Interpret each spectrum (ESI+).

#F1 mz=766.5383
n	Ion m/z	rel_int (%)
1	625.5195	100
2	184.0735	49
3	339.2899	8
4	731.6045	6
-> Composition C43H77NO8P+; not identified further. Likely class: Glycerophospholipids. Observed at 393 s.
Peaks:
  625.5195: C41H69O4+ (C2H8NO4P lost)
  339.2899: C21H39O3+
  184.0735: C5H15NO4P+

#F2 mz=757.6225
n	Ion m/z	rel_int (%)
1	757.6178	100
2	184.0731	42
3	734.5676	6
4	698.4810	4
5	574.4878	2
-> sphingomyelin; SM 38:2;O2; C43H85N2O6P; [M+H]+. Observed at 401 s.
Peaks:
  757.6178: C43H86N2O6P+ (precursor)
  184.0731: C5H15NO4P+

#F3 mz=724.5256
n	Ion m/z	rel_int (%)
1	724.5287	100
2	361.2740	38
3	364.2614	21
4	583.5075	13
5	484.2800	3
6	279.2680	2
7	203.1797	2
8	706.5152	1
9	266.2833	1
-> Composition C41H75NO7P+; not identified further. Likely class: Glycerophospholipids. Observed at 405 s.
Peaks:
  724.5287: C41H75NO7P+ (precursor)
  583.5075: C39H67O3+ (C2H8NO4P lost)
  484.2800: C25H43NO6P+
  361.2740: C23H37O3+
  279.2680: C19H35O+
  203.1797: C15H23+

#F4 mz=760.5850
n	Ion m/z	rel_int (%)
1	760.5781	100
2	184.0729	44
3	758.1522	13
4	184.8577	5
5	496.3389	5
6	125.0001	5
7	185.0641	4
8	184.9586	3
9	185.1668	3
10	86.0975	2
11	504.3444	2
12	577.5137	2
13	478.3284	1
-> Fragments are those of a phosphatidylcholine. Mass fits PC 34:1, C42H82NO8P, as [M+H]+. Only the total of carbons and double bonds is known. Observed at 405 s.
Peaks:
  760.5781: C42H83NO8P+ (precursor)
  504.3444: C26H51NO6P+
  496.3389: C24H51NO7P+
  184.0729: C5H15NO4P+
  125.0001: C2H6O4P+
  86.0975: C5H12N+

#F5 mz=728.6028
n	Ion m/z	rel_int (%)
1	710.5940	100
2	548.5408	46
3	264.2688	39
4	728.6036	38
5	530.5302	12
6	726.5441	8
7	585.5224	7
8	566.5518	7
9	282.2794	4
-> Head-group and chain ions give hexosylceramide: HexCer 18:1;O2/18:0, C42H81NO8, [M+H]+. Observed at 410 s.
Peaks:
  728.6036: C42H82NO8+ (precursor)
  710.5940: C42H80NO7+ (H2O lost)
  585.5224: C39H69O3+ (C3H13NO5 lost)
  566.5518: C36H72NO3+ (C6H10O5 lost)
  548.5408: C36H70NO2+ (C6H12O6 lost)
  530.5302: C36H68NO+ (C6H14O7 lost)
  282.2794: C18H36NO+
  264.2688: C18H34N+

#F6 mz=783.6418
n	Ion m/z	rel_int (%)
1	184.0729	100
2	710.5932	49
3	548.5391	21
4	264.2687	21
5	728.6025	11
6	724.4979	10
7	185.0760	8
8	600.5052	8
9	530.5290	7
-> Fragments are those of a sphingomyelin. Mass fits SM 40:3;O2, C45H87N2O6P, as [M+H]+. Observed at 411 s.
Peaks:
  548.5391: C36H70NO2+
  530.5290: C36H68NO+
  264.2687: C18H34N+
  184.0729: C5H15NO4P+

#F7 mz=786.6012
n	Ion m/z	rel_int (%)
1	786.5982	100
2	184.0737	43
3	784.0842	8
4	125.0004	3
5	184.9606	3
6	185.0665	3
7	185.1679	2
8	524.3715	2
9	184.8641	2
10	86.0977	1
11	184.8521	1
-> Lipid: PC 36:2 (C44H84NO8P, [M+H]+). Observed at 413 s.
Peaks:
  786.5982: C44H85NO8P+ (precursor)
  524.3715: C26H55NO7P+
  184.0737: C5H15NO4P+
  125.0004: C2H6O4P+

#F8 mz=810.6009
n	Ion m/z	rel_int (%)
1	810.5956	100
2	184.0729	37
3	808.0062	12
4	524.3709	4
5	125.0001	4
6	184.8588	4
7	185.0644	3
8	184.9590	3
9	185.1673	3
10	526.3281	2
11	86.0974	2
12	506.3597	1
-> Level 3: PC 38:4 | C46H84NO8P | [M+H]+. Sum composition; the individual chains are not resolved. Observed at 414 s.
Peaks:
  810.5956: C46H85NO8P+ (precursor)
  526.3281: C28H49NO6P+
  524.3709: C26H55NO7P+
  184.0729: C5H15NO4P+
  125.0001: C2H6O4P+
  86.0974: C5H12N+

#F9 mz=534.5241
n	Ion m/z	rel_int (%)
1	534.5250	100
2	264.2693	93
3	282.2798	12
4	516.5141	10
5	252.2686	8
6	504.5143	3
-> Composition C35H68NO2+; not identified further. Observed at 431 s.
Peaks:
  534.5250: C35H68NO2+ (precursor)
  516.5141: C35H66NO+ (H2O lost)
  282.2798: C18H36NO+
  264.2693: C18H34N+
  252.2686: C17H34N+

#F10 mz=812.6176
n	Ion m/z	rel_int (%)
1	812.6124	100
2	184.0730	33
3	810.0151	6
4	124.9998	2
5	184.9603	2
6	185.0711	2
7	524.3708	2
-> PC 38:3, C46H86NO8P, [M+H]+; phosphatidylcholine by its class-specific fragments. Observed at 432 s.
Peaks:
  812.6124: C46H87NO8P+ (precursor)
  524.3708: C26H55NO7P+
  184.0730: C5H15NO4P+
  124.9998: C2H6O4P+

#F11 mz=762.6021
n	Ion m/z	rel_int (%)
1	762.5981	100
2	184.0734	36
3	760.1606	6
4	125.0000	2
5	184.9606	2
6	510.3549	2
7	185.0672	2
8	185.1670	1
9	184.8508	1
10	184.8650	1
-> Level 3: PC 34:0 | C42H84NO8P | [M+H]+. Observed at 435 s.
Peaks:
  762.5981: C42H85NO8P+ (precursor)
  510.3549: C25H53NO7P+
  184.0734: C5H15NO4P+
  125.0000: C2H6O4P+

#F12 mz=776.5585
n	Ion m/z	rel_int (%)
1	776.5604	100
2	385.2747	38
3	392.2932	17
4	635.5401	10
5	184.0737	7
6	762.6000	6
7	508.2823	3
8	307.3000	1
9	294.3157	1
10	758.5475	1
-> Composition C45H79NO7P+; not identified further. Likely class: Glycerophospholipids. Observed at 436 s.
Peaks:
  776.5604: C45H79NO7P+ (precursor)
  635.5401: C43H71O3+ (C2H8NO4P lost)
  508.2823: C27H43NO6P+
  385.2747: C25H37O3+
  184.0737: C5H15NO4P+

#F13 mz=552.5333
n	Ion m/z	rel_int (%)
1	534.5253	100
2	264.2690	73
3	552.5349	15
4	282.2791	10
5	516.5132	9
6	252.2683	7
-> Lipid: Cer 18:1;O2/17:0 (C35H69NO3, [M+H]+). Observed at 438 s.
Peaks:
  552.5349: C35H70NO3+ (precursor)
  534.5253: C35H68NO2+ (H2O lost)
  516.5132: C35H66NO+ (2 H2O lost)
  282.2791: C18H36NO+
  264.2690: C18H34N+
  252.2683: C17H34N+

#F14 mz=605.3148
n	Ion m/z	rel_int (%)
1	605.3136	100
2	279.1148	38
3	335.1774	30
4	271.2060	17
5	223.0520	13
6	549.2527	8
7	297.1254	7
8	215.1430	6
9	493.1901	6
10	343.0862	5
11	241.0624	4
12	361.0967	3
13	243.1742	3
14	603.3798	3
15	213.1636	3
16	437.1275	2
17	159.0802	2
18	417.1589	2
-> C33H50O6P2, [M+H]+: Bis (2,4-di-tert-butylphenyl) pentaerythritol diphosphite or an isomer (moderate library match). CC(C)(C)c1ccc(OP2OCC3(CO2)COP(Oc2ccc(C(C)(C)C)cc2C(C)(C)C)OC3)c(C(C)(C)C)c1. Observed at 438 s.
Peaks:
  605.3136: C33H51O6P2+ (precursor)
  335.1774: C19H28O3P+
  279.1148: C15H20O3P+
  271.2060: C19H27O+
  243.1742: C17H23O+
  223.0520: C11H12O3P+
  215.1430: C15H19O+
  213.1636: C16H21+
  159.0802: C11H11O+

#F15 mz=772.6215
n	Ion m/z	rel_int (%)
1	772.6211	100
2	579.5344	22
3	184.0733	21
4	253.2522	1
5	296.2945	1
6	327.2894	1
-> ether phosphatidylcholine; PC O-36:2; C44H86NO7P; [M+H]+. Observed at 439 s.
Peaks:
  772.6211: C44H87NO7P+ (precursor)
  579.5344: C37H71O4+ (C7H16NO3P lost)
  184.0733: C5H15NO4P+

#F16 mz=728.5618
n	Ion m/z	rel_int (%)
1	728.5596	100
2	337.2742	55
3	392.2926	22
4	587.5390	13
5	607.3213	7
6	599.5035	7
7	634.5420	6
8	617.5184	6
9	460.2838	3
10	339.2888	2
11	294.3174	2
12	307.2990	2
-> Composition C41H79NO7P+; not identified further. Likely class: Glycerophospholipids. Observed at 441 s.
Peaks:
  728.5596: C41H79NO7P+ (precursor)
  599.5035: C39H67O4+ (C2H12NO3P lost)
  587.5390: C39H71O3+ (C2H8NO4P lost)
  460.2838: C23H43NO6P+
  339.2888: C21H39O3+
  337.2742: C21H37O3+

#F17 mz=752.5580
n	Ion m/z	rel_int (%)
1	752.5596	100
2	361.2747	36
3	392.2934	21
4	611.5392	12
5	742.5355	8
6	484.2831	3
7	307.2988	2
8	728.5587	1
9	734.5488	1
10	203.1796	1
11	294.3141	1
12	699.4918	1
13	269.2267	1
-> [M+H]+ of PE O-38:5, C43H78NO7P. Observed at 441 s.
Peaks:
  752.5596: C43H79NO7P+ (precursor)
  611.5392: C41H71O3+ (C2H8NO4P lost)
  484.2831: C25H43NO6P+
  361.2747: C23H37O3+
  307.2988: C21H39O+

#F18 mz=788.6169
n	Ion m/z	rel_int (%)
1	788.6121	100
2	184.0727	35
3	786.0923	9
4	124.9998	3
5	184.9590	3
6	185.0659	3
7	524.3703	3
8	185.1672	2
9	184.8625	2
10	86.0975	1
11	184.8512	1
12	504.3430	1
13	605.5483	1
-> Level 3: PC 36:1 | C44H86NO8P | [M+H]+. Observed at 442 s.
Peaks:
  788.6121: C44H87NO8P+ (precursor)
  524.3703: C26H55NO7P+
  184.0727: C5H15NO4P+
  124.9998: C2H6O4P+

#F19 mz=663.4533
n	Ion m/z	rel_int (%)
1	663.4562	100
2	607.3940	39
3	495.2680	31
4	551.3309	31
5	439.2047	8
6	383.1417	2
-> Level 2: Tris(2,4-di-tert-butylphenyl)phosphate | C42H63O4P | [M+H]+ | CC(C)(C)c1ccc(OP(=O)(Oc2ccc(C(C)(C)C)cc2C(C)(C)C)Oc2ccc(C(C)(C)C)cc2C(C)(C)C)c(C(C)(C)C)c1. Observed at 460 s.
Peaks:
  663.4562: C42H64O4P+ (precursor)
  607.3940: C38H56O4P+ (C4H8 lost)
  551.3309: C34H48O4P+ (C8H16 lost)
  495.2680: C30H40O4P+ (C12H24 lost)
  439.2047: C26H32O4P+
  383.1417: C22H24O4P+

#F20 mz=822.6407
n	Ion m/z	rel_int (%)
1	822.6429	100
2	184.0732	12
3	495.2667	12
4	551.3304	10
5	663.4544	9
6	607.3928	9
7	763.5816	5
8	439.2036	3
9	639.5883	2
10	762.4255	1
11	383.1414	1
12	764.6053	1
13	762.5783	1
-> Lipid: PC O-40:5 (C48H88NO7P, [M+H]+). Observed at 460 s.
Peaks:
  822.6429: C48H89NO7P+ (precursor)
  762.5783: C45H81NO6P+ (C3H8O lost)
  184.0732: C5H15NO4P+

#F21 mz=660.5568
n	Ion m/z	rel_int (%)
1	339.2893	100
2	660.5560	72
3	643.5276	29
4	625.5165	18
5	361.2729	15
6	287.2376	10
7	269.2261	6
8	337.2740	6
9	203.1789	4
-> Lipid: DG 18:1_20:4 (C41H70O5, [M+NH4]+). Observed at 461 s.
Peaks:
  660.5560: C41H74NO5+ (precursor)
  643.5276: C41H71O5+ (NH3 lost)
  625.5165: C41H69O4+ (H2O + NH3 lost)
  361.2729: C23H37O3+
  339.2893: C21H39O3+
  337.2740: C21H37O3+
  287.2376: C20H31O+
  269.2261: C20H29+

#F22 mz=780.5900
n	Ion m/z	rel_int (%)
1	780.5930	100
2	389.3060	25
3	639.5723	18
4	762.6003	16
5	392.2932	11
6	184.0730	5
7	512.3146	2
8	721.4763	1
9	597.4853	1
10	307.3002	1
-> Composition C45H83NO7P+; not identified further. Likely class: Glycerophospholipids. Observed at 462 s.
Peaks:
  780.5930: C45H83NO7P+ (precursor)
  639.5723: C43H75O3+ (C2H8NO4P lost)
  512.3146: C27H47NO6P+
  389.3060: C25H41O3+
  184.0730: C5H15NO4P+

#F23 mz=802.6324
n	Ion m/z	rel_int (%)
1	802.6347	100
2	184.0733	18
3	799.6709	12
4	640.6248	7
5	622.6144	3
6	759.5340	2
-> PC 37:1, C45H88NO8P, [M+H]+; phosphatidylcholine by its class-specific fragments. Observed at 463 s.
Peaks:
  802.6347: C45H89NO8P+ (precursor)
  640.6248: C40H82NO4+ (C5H7O4P lost)
  622.6144: C40H80NO3+ (C5H9O5P lost)
  184.0733: C5H15NO4P+

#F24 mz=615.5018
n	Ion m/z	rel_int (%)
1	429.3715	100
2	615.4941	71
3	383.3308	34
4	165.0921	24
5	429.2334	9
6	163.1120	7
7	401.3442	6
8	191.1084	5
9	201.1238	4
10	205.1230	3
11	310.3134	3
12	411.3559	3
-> Unknown. Observed at 464 s.

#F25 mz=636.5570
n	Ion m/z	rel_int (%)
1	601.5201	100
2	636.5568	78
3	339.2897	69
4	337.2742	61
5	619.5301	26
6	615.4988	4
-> diacylglycerol; DG 18:1_18:2; C39H70O5; [M+NH4]+. Observed at 464 s.
Peaks:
  636.5568: C39H74NO5+ (precursor)
  619.5301: C39H71O5+ (NH3 lost)
  601.5201: C39H69O4+ (H2O + NH3 lost)
  339.2897: C21H39O3+
  337.2742: C21H37O3+

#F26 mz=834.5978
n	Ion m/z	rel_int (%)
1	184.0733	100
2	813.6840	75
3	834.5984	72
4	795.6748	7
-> Fragments are those of a phosphatidylcholine. Mass fits PC 40:6, C48H84NO8P, as [M+H]+. Observed at 468 s.
Peaks:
  834.5984: C48H85NO8P+ (precursor)
  184.0733: C5H15NO4P+

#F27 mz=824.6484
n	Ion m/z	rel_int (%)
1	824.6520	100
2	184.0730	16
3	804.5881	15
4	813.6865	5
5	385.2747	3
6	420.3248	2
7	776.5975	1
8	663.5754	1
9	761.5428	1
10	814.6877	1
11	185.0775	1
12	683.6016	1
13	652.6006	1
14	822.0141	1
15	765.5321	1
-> Level 3: PC O-40:4 | C48H90NO7P | [M+H]+. Observed at 470 s.
Peaks:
  824.6520: C48H91NO7P+ (precursor)
  776.5975: C46H83NO6P+ (C2H8O lost)
  683.6016: C45H79O4+ (C3H12NO3P lost)
  663.5754: C45H75O3+ (C3H16NO4P lost)
  385.2747: C25H37O3+
  184.0730: C5H15NO4P+

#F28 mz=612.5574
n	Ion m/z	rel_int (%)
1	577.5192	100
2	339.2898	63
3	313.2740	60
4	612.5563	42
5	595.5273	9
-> [M+NH4]+ of DG 16:0_18:1, C37H70O5 (rule-based lipid annotation). Observed at 480 s.
Peaks:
  612.5563: C37H74NO5+ (precursor)
  595.5273: C37H71O5+ (NH3 lost)
  577.5192: C37H69O4+ (H2O + NH3 lost)
  339.2898: C21H39O3+
  313.2740: C19H37O3+

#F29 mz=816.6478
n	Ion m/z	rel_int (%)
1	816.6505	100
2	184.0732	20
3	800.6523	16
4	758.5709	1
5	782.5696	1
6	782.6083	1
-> [M+H]+ of PC 38:1, C46H90NO8P (rule-based lipid annotation). Observed at 482 s.
Peaks:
  816.6505: C46H91NO8P+ (precursor)
  758.5709: C42H81NO8P+ (C4H10 lost)
  184.0732: C5H15NO4P+

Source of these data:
Organism: Mus musculus
Preparation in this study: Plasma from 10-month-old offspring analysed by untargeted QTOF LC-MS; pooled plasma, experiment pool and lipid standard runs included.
Run details: material: plasma; time: 10 months; treatment: maternal Mediterranean diet plus BPA
Study: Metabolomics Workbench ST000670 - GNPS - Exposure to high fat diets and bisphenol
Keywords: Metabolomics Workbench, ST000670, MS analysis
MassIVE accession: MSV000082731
